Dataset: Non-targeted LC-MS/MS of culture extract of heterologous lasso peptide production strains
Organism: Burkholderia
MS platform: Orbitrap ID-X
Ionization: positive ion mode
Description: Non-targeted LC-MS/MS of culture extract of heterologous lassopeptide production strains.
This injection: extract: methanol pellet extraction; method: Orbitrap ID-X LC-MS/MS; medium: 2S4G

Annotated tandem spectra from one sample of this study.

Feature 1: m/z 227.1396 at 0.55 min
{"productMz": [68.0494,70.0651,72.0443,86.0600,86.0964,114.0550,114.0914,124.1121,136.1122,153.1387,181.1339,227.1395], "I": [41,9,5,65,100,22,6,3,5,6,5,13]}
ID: C11H18N2O3, [M+H]+: cyclo(L-Leu-L-4-Hyp) or an isomer (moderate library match). CC(C)CC1NC(=O)C2CC(O)CN2C1=O.
Fragment ions: 68.0494 = C4H6N+; 70.0651 = C4H8N+; 72.0443 = C3H6NO+; 86.0600 = C4H8NO+; 86.0964 = C5H12N+; 114.0550 = C5H8NO2+; 114.0914 = C6H12NO+; 124.1121 = C8H14N+; 136.1122 = C9H14N+ (C2H5NO3 lost); 153.1387 = C9H17N2+ (C2H2O3 lost); 181.1339 = C10H17N2O+ (CH2O2 lost); 227.1395 = precursor

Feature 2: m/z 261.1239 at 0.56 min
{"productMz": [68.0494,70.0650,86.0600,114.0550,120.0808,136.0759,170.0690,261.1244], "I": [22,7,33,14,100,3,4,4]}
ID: Likely formula C14H16N2O3 ([M+H]+, ion C14H17N2O3+). Confidence 0.92.
Chance of each structure for C14H16N2O3 [M+H]+: 30% cyclo(Phe-4-Hyp), O=C1C(Cc2ccccc2)N=C(O)C2CC(O)CN12; 27% cyclo(tyrosyl-prolyl), O=C1NC(Cc2ccc(O)cc2)C(=O)N2CCCC12; 9% cyclo(-L-Phe-D-6-Hyp), O=C1C(Cc2ccccc2)N=C(O)C2(O)CCCN12; 3% O=C1NC(Cc2ccccc2)C(=O)N2CCC(O)C12; 31% other
Fragment ions: 68.0494 = C4H6N+; 70.0650 = C4H8N+; 86.0600 = C4H8NO+; 114.0550 = C5H8NO2+; 120.0808 = C8H10N+; 261.1244 = precursor

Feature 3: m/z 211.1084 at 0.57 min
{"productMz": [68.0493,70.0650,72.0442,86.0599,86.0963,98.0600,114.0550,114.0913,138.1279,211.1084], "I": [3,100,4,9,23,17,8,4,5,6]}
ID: Likely formula C10H14N2O3 ([M+H]+, ion C10H15N2O3+). Confidence 0.98.
Chance of each structure for C10H14N2O3 [M+H]+: 35% Cyclic-Pro-hyp, O=C1C2CC(O)CN2C(=O)C2CCCN12; 65% other
Fragment ions: 70.0650 = C4H8N+; 72.0442 = C3H6NO+; 86.0599 = C4H8NO+; 86.0963 = C5H12N+; 98.0600 = C5H8NO+; 114.0550 = C5H8NO2+ (C5H7NO lost); 114.0913 = C6H12NO+ (C4H3NO2 lost); 211.1084 = precursor

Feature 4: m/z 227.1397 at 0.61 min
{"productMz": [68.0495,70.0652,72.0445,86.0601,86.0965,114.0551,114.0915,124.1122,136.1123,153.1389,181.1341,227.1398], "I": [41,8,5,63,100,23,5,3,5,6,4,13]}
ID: Level 3: C11H18N2O3 | [M+H]+ | cyclo(L-Leu-L-4-Hyp) or isomer | CC(C)CC1NC(=O)C2CC(O)CN2C1=O.
Fragment ions: 68.0495 = C4H6N+; 70.0652 = C4H8N+; 72.0445 = C3H6NO+; 86.0601 = C4H8NO+; 86.0965 = C5H12N+; 114.0551 = C5H8NO2+; 114.0915 = C6H12NO+; 124.1122 = C8H14N+; 136.1123 = C9H14N+ (C2H5NO3 lost); 153.1389 = C9H17N2+ (C2H2O3 lost); 181.1341 = C10H17N2O+ (CH2O2 lost); 227.1398 = precursor

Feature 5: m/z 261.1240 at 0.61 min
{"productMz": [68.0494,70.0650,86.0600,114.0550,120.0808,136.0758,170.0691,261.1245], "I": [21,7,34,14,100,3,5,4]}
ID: Likely formula C14H16N2O3 ([M+H]+, ion C14H17N2O3+). Confidence 0.92.
Chance of each structure for C14H16N2O3 [M+H]+: 30% cyclo(Phe-4-Hyp), O=C1C(Cc2ccccc2)N=C(O)C2CC(O)CN12; 27% cyclo(tyrosyl-prolyl), O=C1NC(Cc2ccc(O)cc2)C(=O)N2CCCC12; 9% cyclo(-L-Phe-D-6-Hyp), O=C1C(Cc2ccccc2)N=C(O)C2(O)CCCN12; 3% O=C1NC(Cc2ccccc2)C(=O)N2CCC(O)C12; 31% other
Fragment ions: 68.0494 = C4H6N+; 70.0650 = C4H8N+; 86.0600 = C4H8NO+; 114.0550 = C5H8NO2+; 120.0808 = C8H10N+; 261.1245 = precursor

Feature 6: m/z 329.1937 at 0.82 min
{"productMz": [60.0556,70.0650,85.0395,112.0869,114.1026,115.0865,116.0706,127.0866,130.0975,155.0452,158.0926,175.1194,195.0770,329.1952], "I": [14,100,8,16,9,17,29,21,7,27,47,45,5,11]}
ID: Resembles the [M+H]+ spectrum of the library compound (CCC(C)C(N)C(=O)N1CCCC1C(=O)NC(CCCN=C(N)N)C(=O)O, m/z 385.2558); the precursor differs by -C4H8. That gives C13H24N6O4 ([M+H]+). The formula is firmer than the structure.
Fragment ions: 70.0650 = C4H8N+; 85.0395 = C3H5N2O+; 112.0869 = C5H10N3+; 114.1026 = C5H12N3+; 115.0865 = C5H11N2O+; 116.0706 = C5H10NO2+; 127.0866 = C6H11N2O+; 130.0975 = C5H12N3O+; 155.0452 = C6H7N2O3+; 158.0926 = C6H12N3O2+; 175.1194 = C6H15N4O2+; 329.1952 = precursor

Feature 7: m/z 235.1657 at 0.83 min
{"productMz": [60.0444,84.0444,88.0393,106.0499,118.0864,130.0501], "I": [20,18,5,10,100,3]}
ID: Composition C10H23N2O4+; not identified further. Confidence 0.96.
Fragment ions: 60.0444 = C2H6NO+; 84.0444 = C4H6NO+; 88.0393 = C3H6NO2+; 106.0499 = C3H8NO3+; 118.0864 = C5H12NO2+

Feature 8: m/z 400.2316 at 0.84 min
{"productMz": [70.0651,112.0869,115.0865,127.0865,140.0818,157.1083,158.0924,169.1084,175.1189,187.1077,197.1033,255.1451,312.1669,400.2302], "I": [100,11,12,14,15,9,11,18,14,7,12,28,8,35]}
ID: Likely formula C16H29N7O5 ([M+H]+, ion C16H30N7O5+). Confidence 0.93.
Fragment ions: 70.0651 = C4H8N+; 112.0869 = C5H10N3+; 115.0865 = C5H11N2O+; 127.0865 = C6H11N2O+; 140.0818 = C6H10N3O+; 157.1083 = C6H13N4O+; 158.0924 = C6H12N3O2+; 169.1084 = C7H13N4O+; 175.1189 = C6H15N4O2+; 187.1077 = C8H15N2O3+; 197.1033 = C8H13N4O2+; 255.1451 = C11H19N4O3+; 312.1669 = C13H22N5O4+ (C3H8N2O lost); 400.2302 = precursor

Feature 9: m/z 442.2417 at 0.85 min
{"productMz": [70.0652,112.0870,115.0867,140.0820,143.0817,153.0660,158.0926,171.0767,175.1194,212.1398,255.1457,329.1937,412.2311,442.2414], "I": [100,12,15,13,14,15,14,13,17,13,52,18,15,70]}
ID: Likely formula C18H31N7O6 ([M+H]+, ion C18H32N7O6+). Likely class: Polypeptides. Confidence 0.96.
Fragment ions: 70.0652 = C4H8N+; 112.0870 = C5H10N3+; 115.0867 = C5H11N2O+; 140.0820 = C6H10N3O+; 143.0817 = C6H11N2O2+; 153.0660 = C7H9N2O2+; 158.0926 = C6H12N3O2+; 171.0767 = C7H11N2O3+; 175.1194 = C6H15N4O2+; 212.1398 = C10H18N3O2+; 255.1457 = C11H19N4O3+; 329.1937 = C13H25N6O4+; 412.2311 = C17H30N7O5+ (CH2O lost); 442.2414 = precursor

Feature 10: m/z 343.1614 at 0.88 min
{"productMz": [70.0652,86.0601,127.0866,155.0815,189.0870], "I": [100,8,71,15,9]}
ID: Likely formula C14H22N4O6 ([M+H]+, ion C14H23N4O6+). Confidence 1.00.
Chance of each structure for C14H22N4O6 [M+H]+: 20% NCC(=O)N1CCCC1C(=O)N1CC(O)CC1C(=O)NCC(=O)O (in silico); 80% other
Fragment ions: 70.0652 = C4H8N+; 86.0601 = C4H8NO+; 127.0866 = C6H11N2O+; 155.0815 = C7H11N2O2+; 189.0870 = C7H13N2O4+

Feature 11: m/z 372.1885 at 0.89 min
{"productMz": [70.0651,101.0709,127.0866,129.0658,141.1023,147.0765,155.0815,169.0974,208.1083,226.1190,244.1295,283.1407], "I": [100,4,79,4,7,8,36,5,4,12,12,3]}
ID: Likely formula C15H25N5O6 ([M+H]+, ion C15H26N5O6+). Confidence 1.00.
Chance of each structure for C15H25N5O6 [M+H]+: 47% CC(NC(=O)CNC(=O)C(C)NC(=O)C1CCCN1C(=O)CN)C(=O)O; 53% other
Fragment ions: 70.0651 = C4H8N+; 127.0866 = C6H11N2O+; 141.1023 = C7H13N2O+; 147.0765 = C5H11N2O3+; 155.0815 = C7H11N2O2+; 169.0974 = C8H13N2O2+; 208.1083 = C10H14N3O2+; 226.1190 = C10H16N3O3+; 244.1295 = C10H18N3O4+

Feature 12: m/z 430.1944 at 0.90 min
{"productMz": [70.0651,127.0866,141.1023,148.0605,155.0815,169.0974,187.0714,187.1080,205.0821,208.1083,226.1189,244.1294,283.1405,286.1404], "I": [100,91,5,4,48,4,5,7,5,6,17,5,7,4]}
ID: Likely formula C17H27N5O8 ([M+H]+, ion C17H28N5O8+). Confidence 0.98.
Chance of each structure for C17H27N5O8 [M+H]+: 22% CC(NC(=O)C1CCCN1C(=O)CN)C(=O)NCC(=O)NC(CCC(=O)O)C(=O)O (in silico); 78% other
Fragment ions: 70.0651 = C4H8N+; 127.0866 = C6H11N2O+; 141.1023 = C7H13N2O+; 148.0605 = C5H10NO4+; 155.0815 = C7H11N2O2+; 169.0974 = C8H13N2O2+; 187.0714 = C7H11N2O4+; 187.1080 = C8H15N2O3+; 205.0821 = C7H13N2O5+; 208.1083 = C10H14N3O2+; 226.1189 = C10H16N3O3+; 244.1294 = C10H18N3O4+; 283.1405 = C12H19N4O4+; 286.1404 = C12H20N3O5+

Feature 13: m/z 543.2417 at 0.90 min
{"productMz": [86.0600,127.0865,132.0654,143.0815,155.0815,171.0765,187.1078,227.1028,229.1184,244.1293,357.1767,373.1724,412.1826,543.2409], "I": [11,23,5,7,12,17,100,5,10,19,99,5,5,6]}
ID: Likely formula C22H34N6O10 ([M+H]+, ion C22H35N6O10+). Confidence 0.91.
Fragment ions: 86.0600 = C4H8NO+; 127.0865 = C6H11N2O+; 132.0654 = C5H10NO3+; 143.0815 = C6H11N2O2+; 155.0815 = C7H11N2O2+; 171.0765 = C7H11N2O3+; 187.1078 = C8H15N2O3+; 227.1028 = C10H15N2O4+; 229.1184 = C10H17N2O4+; 244.1293 = C10H18N3O4+; 373.1724 = C15H25N4O7+; 412.1826 = C17H26N5O7+; 543.2409 = precursor

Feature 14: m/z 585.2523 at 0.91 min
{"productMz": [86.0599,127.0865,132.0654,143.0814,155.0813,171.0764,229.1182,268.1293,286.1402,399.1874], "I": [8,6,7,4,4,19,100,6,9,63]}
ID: Likely formula C24H36N6O11 ([M+H]+, ion C24H37N6O11+). Confidence 1.00.
Chance of each structure for C24H36N6O11 [M+H]+: 13% NCC(=O)NC(CCC(=O)O)C(=O)N1CC(O)CC1C(=O)NCC(=O)N1CCCC1C(=O)N1CC(O)CC1C(=O)O (in silico); 87% other
Fragment ions: 86.0599 = C4H8NO+; 127.0865 = C6H11N2O+; 132.0654 = C5H10NO3+; 155.0813 = C7H11N2O2+; 171.0764 = C7H11N2O3+; 229.1182 = C10H17N2O4+; 268.1293 = C12H18N3O4+; 286.1402 = C12H20N3O5+

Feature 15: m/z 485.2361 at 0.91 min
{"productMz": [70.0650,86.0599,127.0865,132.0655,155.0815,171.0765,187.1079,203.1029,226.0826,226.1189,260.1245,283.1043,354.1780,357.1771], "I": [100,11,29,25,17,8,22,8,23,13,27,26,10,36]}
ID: Likely formula C20H32N6O8 ([M+H]+, ion C20H33N6O8+). Confidence 0.93.
Fragment ions: 70.0650 = C4H8N+; 86.0599 = C4H8NO+; 127.0865 = C6H11N2O+; 132.0655 = C5H10NO3+; 155.0815 = C7H11N2O2+; 171.0765 = C7H11N2O3+; 187.1079 = C8H15N2O3+; 203.1029 = C8H15N2O4+; 226.0826 = C9H12N3O4+; 226.1189 = C10H16N3O3+; 260.1245 = C10H18N3O5+; 283.1043 = C11H15N4O5+; 354.1780 = C15H24N5O5+; 357.1771 = C15H25N4O6+

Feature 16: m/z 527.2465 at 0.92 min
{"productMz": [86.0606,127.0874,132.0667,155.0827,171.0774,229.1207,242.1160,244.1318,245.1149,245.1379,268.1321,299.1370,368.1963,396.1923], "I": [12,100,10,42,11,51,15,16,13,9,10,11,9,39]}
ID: Likely formula C22H34N6O9 ([M+H]+, ion C22H35N6O9+). Confidence 0.93.
Chance of each structure for C22H34N6O9 [M+H]+: 11% NCC(=O)N1CCCC1C(=O)NC(CO)C(=O)NCC(=O)N1CCCC1C(=O)N1CC(O)CC1C(=O)O (in silico); 89% other
Fragment ions: 86.0606 = C4H8NO+; 127.0874 = C6H11N2O+; 171.0774 = C7H11N2O3+; 229.1207 = C13H15N3O+•; 242.1160 = C13H14N4O+•; 244.1318 = C13H16N4O+•; 245.1149 = C11H13N6O+; 245.1379 = C12H21O5+; 268.1321 = C15H16N4O+•; 368.1963 = C21H26N3O3+

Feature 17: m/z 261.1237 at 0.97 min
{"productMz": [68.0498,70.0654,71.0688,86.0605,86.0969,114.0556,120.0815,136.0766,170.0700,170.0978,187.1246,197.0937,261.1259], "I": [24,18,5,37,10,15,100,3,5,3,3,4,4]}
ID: Likely formula C14H16N2O3 ([M+H]+, ion C14H17N2O3+). Likely class: Carboxylic acids and derivatives. Confidence 0.91.
Chance of each structure for C14H16N2O3 [M+H]+: 30% cyclo(Phe-4-Hyp), O=C1C(Cc2ccccc2)N=C(O)C2CC(O)CN12; 27% cyclo(tyrosyl-prolyl), O=C1NC(Cc2ccc(O)cc2)C(=O)N2CCCC12; 9% cyclo(-L-Phe-D-6-Hyp), O=C1C(Cc2ccccc2)N=C(O)C2(O)CCCN12; 3% O=C1NC(Cc2ccccc2)C(=O)N2CCC(O)C12; 31% other
Fragment ions: 68.0498 = C4H6N+; 70.0654 = C4H8N+; 86.0605 = C4H8NO+; 86.0969 = C5H12N+; 114.0556 = C5H8NO2+; 120.0815 = C8H10N+; 261.1259 = precursor

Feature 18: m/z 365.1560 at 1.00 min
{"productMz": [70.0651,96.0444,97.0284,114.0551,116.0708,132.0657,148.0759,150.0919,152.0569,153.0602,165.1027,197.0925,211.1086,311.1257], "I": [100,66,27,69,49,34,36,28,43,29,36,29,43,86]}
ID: Likely formula C14H24N2O9 ([M+H]+, ion C14H25N2O9+). Confidence 0.93.
Fragment ions: 70.0651 = C4H8N+; 96.0444 = C5H6NO+; 97.0284 = C5H5O2+; 114.0551 = C5H8NO2+; 116.0708 = C5H10NO2+; 132.0657 = C5H10NO3+; 148.0759 = C9H10NO+; 150.0919 = C9H12NO+; 165.1027 = C9H13N2O+; 197.0925 = C9H13N2O3+; 211.1086 = C10H15N2O3+

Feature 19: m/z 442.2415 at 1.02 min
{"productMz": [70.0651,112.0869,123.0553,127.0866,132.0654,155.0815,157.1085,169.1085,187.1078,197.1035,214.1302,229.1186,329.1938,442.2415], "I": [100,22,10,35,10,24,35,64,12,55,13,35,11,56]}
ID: Likely formula C18H31N7O6 ([M+H]+, ion C18H32N7O6+). Likely class: Polypeptides. Confidence 0.98.
Fragment ions: 70.0651 = C4H8N+; 112.0869 = C5H10N3+; 123.0553 = C6H7N2O+; 127.0866 = C6H11N2O+; 132.0654 = C5H10NO3+; 155.0815 = C7H11N2O2+; 157.1085 = C6H13N4O+; 169.1085 = C7H13N4O+; 187.1078 = C8H15N2O3+; 197.1035 = C8H13N4O2+; 214.1302 = C8H16N5O2+; 229.1186 = C10H17N2O4+; 329.1938 = C13H25N6O4+; 442.2415 = precursor

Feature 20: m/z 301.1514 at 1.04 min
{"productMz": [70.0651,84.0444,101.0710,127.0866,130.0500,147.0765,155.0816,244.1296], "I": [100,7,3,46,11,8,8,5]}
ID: Likely formula C12H20N4O5 ([M+H]+, ion C12H21N4O5+). Likely class: Polypeptides. Confidence 0.98.
Chance of each structure for C12H20N4O5 [M+H]+: 14% CC(NC(=O)C1CCCN1C(=O)CN)C(=O)NCC(=O)O (in silico); 86% other
Fragment ions: 70.0651 = C4H8N+; 84.0444 = C4H6NO+; 127.0866 = C6H11N2O+; 130.0500 = C5H8NO3+; 147.0765 = C5H11N2O3+; 155.0816 = C7H11N2O2+; 244.1296 = C10H18N3O4+ (C2H3NO lost)

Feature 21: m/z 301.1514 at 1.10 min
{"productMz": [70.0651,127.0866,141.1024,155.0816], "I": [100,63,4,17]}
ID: Likely formula C12H20N4O5 ([M+H]+, ion C12H21N4O5+). Likely class: Polypeptides. Confidence 1.00.
Chance of each structure for C12H20N4O5 [M+H]+: 14% CC(NC(=O)C1CCCN1C(=O)CN)C(=O)NCC(=O)O (in silico); 86% other
Fragment ions: 70.0651 = C4H8N+; 127.0866 = C6H11N2O+; 141.1024 = C7H13N2O+; 155.0816 = C7H11N2O2+

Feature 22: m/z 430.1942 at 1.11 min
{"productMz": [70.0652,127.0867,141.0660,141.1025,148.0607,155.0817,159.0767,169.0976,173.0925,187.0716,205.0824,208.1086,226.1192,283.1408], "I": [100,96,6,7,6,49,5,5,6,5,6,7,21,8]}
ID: Likely formula C17H27N5O8 ([M+H]+, ion C17H28N5O8+). Likely class: Polypeptides. Confidence 0.98.
Chance of each structure for C17H27N5O8 [M+H]+: 22% CC(NC(=O)C1CCCN1C(=O)CN)C(=O)NCC(=O)NC(CCC(=O)O)C(=O)O (in silico); 78% other
Fragment ions: 70.0652 = C4H8N+; 127.0867 = C6H11N2O+; 141.0660 = C6H9N2O2+; 141.1025 = C7H13N2O+; 148.0607 = C5H10NO4+; 155.0817 = C7H11N2O2+; 159.0767 = C6H11N2O3+; 169.0976 = C8H13N2O2+; 173.0925 = C7H13N2O3+; 187.0716 = C7H11N2O4+; 205.0824 = C7H13N2O5+; 208.1086 = C10H14N3O2+; 226.1192 = C10H16N3O3+; 283.1408 = C12H19N4O4+

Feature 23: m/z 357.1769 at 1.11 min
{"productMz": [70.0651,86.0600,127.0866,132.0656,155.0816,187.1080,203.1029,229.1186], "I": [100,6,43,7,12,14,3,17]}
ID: Likely formula C15H24N4O6 ([M+H]+, ion C15H25N4O6+). Confidence 0.95.
Chance of each structure for C15H24N4O6 [M+H]+: 18% CC(NC(=O)C1CCCN1C(=O)CNC(=O)C1CC(O)CN1)C(=O)O (in silico); 82% other
Fragment ions: 70.0651 = C4H8N+; 86.0600 = C4H8NO+; 127.0866 = C6H11N2O+; 132.0656 = C5H10NO3+; 155.0816 = C7H11N2O2+; 187.1080 = C8H15N2O3+; 229.1186 = C10H17N2O4+

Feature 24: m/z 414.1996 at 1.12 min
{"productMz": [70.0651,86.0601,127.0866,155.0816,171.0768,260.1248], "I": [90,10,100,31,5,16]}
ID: Likely formula C17H27N5O7 ([M+H]+, ion C17H28N5O7+). Confidence 0.97.
Chance of each structure for C17H27N5O7 [M+H]+: 14% CC(NC(=O)CNC(=O)C1CC(O)CN1C(=O)C1CCCN1C(=O)CN)C(=O)O (in silico); 86% other
Fragment ions: 70.0651 = C4H8N+; 86.0601 = C4H8NO+; 127.0866 = C6H11N2O+; 155.0816 = C7H11N2O2+; 171.0768 = C7H11N2O3+; 260.1248 = C10H18N3O5+

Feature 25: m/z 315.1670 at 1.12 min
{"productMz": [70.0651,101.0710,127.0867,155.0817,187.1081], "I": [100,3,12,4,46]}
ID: Likely formula C13H22N4O5 ([M+H]+, ion C13H23N4O5+). Confidence 1.00.
Chance of each structure for C13H22N4O5 [M+H]+: 21% CC(N)C(=O)NCC(=O)N1CCCC1C(=O)NC(C)C(=O)O (in silico); 79% other
Fragment ions: 70.0651 = C4H8N+; 127.0867 = C6H11N2O+; 187.1081 = C8H15N2O3+

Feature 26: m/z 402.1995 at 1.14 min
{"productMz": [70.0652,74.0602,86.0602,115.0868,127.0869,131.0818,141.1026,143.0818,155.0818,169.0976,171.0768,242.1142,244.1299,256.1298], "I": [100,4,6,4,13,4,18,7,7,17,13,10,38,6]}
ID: Likely formula C16H27N5O7 ([M+H]+, ion C16H28N5O7+). Confidence 0.97.
Fragment ions: 70.0652 = C4H8N+; 74.0602 = C3H8NO+; 86.0602 = C4H8NO+; 115.0868 = C5H11N2O+; 127.0869 = C6H11N2O+; 141.1026 = C7H13N2O+; 143.0818 = C6H11N2O2+; 155.0818 = C7H11N2O2+; 169.0976 = C8H13N2O2+; 171.0768 = C7H11N2O3+; 242.1142 = C10H16N3O4+; 244.1299 = C10H18N3O4+; 256.1298 = C11H18N3O4+

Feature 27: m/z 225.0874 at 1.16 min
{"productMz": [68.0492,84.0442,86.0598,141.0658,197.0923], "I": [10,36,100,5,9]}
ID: Composition C10H13N2O4+; not identified further. Confidence 1.00.
Chance of each structure: 18% O=C(O)CCC1NC(=O)C2CC(O)CN2C1=O as [M+H-H2O]+ (in silico); 5% O=C1CC2C(=O)N3CC(O)CC3C(=O)N2C1 as [M+H]+; 77% other
Fragment ions: 68.0492 = C4H6N+; 84.0442 = C4H6NO+; 86.0598 = C4H8NO+; 141.0658 = C6H9N2O2+ (C4H4O2 lost); 197.0923 = C9H13N2O3+ (CO lost)

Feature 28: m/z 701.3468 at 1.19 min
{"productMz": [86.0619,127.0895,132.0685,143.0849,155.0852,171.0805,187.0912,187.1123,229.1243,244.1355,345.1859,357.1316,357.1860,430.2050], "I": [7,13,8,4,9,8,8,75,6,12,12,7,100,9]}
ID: Unknown.

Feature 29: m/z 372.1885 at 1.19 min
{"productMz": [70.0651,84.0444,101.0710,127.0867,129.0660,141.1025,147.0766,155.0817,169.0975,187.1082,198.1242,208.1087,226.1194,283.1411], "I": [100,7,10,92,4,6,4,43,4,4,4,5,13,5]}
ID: Likely formula C15H25N5O6 ([M+H]+, ion C15H26N5O6+). Confidence 0.99.
Chance of each structure for C15H25N5O6 [M+H]+: 47% CC(NC(=O)CNC(=O)C(C)NC(=O)C1CCCN1C(=O)CN)C(=O)O; 53% other
Fragment ions: 70.0651 = C4H8N+; 84.0444 = C4H6NO+; 101.0710 = C4H9N2O+; 127.0867 = C6H11N2O+; 141.1025 = C7H13N2O+; 155.0817 = C7H11N2O2+; 169.0975 = C8H13N2O2+; 208.1087 = C10H14N3O2+; 226.1194 = C10H16N3O3+; 283.1411 = C12H19N4O4+ (C3H7NO2 lost)

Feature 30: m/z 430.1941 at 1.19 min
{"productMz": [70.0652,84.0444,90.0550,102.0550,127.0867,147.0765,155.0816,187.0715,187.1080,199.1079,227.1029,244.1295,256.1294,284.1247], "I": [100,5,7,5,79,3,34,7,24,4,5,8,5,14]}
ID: Likely formula C17H27N5O8 ([M+H]+, ion C17H28N5O8+). Confidence 0.92.
Fragment ions: 70.0652 = C4H8N+; 84.0444 = C4H6NO+; 90.0550 = C3H8NO2+; 102.0550 = C4H8NO2+; 127.0867 = C6H11N2O+; 155.0816 = C7H11N2O2+; 187.0715 = C7H11N2O4+; 187.1080 = C8H15N2O3+; 199.1079 = C9H15N2O3+; 227.1029 = C10H15N2O4+; 244.1295 = C10H18N3O4+; 256.1294 = C11H18N3O4+; 284.1247 = C12H18N3O5+

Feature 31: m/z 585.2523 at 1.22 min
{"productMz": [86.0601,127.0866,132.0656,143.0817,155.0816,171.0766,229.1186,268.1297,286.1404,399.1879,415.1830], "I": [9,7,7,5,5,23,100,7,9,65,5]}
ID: Likely formula C24H36N6O11 ([M+H]+, ion C24H37N6O11+). Confidence 1.00.
Chance of each structure for C24H36N6O11 [M+H]+: 13% NCC(=O)NC(CCC(=O)O)C(=O)N1CC(O)CC1C(=O)NCC(=O)N1CCCC1C(=O)N1CC(O)CC1C(=O)O (in silico); 87% other
Fragment ions: 86.0601 = C4H8NO+; 127.0866 = C6H11N2O+; 132.0656 = C5H10NO3+; 143.0817 = C6H11N2O2+; 155.0816 = C7H11N2O2+; 171.0766 = C7H11N2O3+; 229.1186 = C10H17N2O4+; 268.1297 = C12H18N3O4+; 286.1404 = C12H20N3O5+; 399.1879 = C17H27N4O7+; 415.1830 = C17H27N4O8+

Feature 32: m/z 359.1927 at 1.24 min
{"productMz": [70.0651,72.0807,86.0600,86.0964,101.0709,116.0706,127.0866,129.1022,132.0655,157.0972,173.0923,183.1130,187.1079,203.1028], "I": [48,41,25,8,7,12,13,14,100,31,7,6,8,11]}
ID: Composition C15H27N4O6+; not identified further. May be an in-source fragment. Confidence 1.00.
Fragment ions: 70.0651 = C4H8N+; 72.0807 = C4H10N+; 86.0600 = C4H8NO+; 86.0964 = C5H12N+; 101.0709 = C4H9N2O+; 116.0706 = C5H10NO2+; 127.0866 = C6H11N2O+; 129.1022 = C6H13N2O+; 132.0655 = C5H10NO3+; 157.0972 = C7H13N2O2+; 173.0923 = C7H13N2O3+; 183.1130 = C9H15N2O2+; 187.1079 = C8H15N2O3+; 203.1028 = C8H15N2O4+

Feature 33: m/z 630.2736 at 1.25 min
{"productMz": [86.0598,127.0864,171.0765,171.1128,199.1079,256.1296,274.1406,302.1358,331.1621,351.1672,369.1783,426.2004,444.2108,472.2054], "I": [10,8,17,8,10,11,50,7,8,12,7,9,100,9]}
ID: Likely formula C25H39N7O12 ([M+H]+, ion C25H40N7O12+). Confidence 0.91.
Chance of each structure for C25H39N7O12 [M+H]+: 15% CC(O)C(NC(=O)C1CCCN1C(=O)CNC(=O)C1CC(O)CN1C(=O)C(CCC(=O)O)NC(=O)CN)C(=O)NCC(=O)O (in silico); 85% other
Fragment ions: 86.0598 = C4H8NO+; 127.0864 = C6H11N2O+; 171.0765 = C7H11N2O3+; 171.1128 = C8H15N2O2+; 199.1079 = C9H15N2O3+; 331.1621 = C13H23N4O6+; 351.1672 = C16H23N4O5+
